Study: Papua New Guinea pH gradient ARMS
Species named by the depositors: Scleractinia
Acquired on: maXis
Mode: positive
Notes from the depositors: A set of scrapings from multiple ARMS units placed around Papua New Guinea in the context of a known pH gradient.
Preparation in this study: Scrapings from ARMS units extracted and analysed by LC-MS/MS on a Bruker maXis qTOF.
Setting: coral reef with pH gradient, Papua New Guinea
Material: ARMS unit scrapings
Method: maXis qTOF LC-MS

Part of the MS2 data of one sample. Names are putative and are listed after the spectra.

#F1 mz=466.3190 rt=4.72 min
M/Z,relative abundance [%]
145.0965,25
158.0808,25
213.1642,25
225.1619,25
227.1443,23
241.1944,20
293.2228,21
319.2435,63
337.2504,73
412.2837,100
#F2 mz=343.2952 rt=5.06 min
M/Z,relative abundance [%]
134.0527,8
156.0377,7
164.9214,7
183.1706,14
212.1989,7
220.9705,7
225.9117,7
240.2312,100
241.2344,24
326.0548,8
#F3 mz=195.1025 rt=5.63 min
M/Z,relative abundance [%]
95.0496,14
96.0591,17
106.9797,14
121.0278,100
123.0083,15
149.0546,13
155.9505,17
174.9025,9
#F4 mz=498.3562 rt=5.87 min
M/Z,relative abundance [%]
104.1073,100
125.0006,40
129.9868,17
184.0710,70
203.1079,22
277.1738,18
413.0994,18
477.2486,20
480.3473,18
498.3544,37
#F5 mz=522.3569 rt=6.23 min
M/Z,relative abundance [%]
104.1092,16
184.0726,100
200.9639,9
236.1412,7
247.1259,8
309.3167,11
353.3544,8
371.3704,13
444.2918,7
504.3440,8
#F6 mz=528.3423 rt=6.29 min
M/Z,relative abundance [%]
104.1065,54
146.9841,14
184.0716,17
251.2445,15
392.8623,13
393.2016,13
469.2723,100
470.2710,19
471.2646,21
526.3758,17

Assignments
F1 (466.3190): glycocholic acid, CC(CCC(=O)NCC(=O)O)C1CCC2C3C(O)CC4CC(O)CCC4(C)C3CC(O)C12C or a close isomer (C26H43NO6, [M+H]+). Class: Steroids and steroid derivatives. Estimated probability 0.98.
Candidates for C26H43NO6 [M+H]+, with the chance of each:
44% glycocholic acid, CC(CCC(=O)NCC(=O)O)C1CCC2C3C(O)CC4CC(O)CCC4(C)C3CC(O)C12C
13% CC(CCC(=O)NCC(=O)O)C1CCC2C3(O)CCC4CC(O)CCC4(C)C3CC(O)C12C
5% CC(CCC(=O)NCC(=O)O)C1CCC2C3CC(O)C4CC(O)CCC4(C)C3CC(O)C12C
38% something else
F2 (343.2952): The ion is C19H39N2O3+. Class: Carboxylic acids and derivatives.
F3 (195.1025): Ion C11H15O3+, likely [M+H]+ of C11H14O3; structure open. Estimated probability 0.91.
Candidates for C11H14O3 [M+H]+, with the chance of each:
32% Isobutyl salicylate, CC(C)COC(=O)c1ccccc1O
5% Butyl paraben, CCCCOC(=O)c1ccc(O)cc1
4% Butyl salicylate, CCCCOC(=O)c1ccccc1O
59% something else
F4 (498.3562): The ion is C24H53NO7P+. Class: Glycerophospholipids.
Candidates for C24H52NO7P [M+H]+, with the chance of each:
7% 1-O-(1-hydroxyhexadecyl)-glycero-3-phosphocholine, CCCCCCCCCCCCCCCC(O)OCC(O)COP(=O)([O-])OCC[N+](C)(C)C
5% CCCCCCCCCCCCCCCCOOCC(O)COP(=O)([O-])OCC[N+](C)(C)C
88% something else
F5 (522.3569): The ion is C26H53NO7P+. Class: Glycerophospholipids. Estimated probability 0.96.
F6 (528.3423): The ion is C26H52NNaO6P+. Estimated probability 0.95.
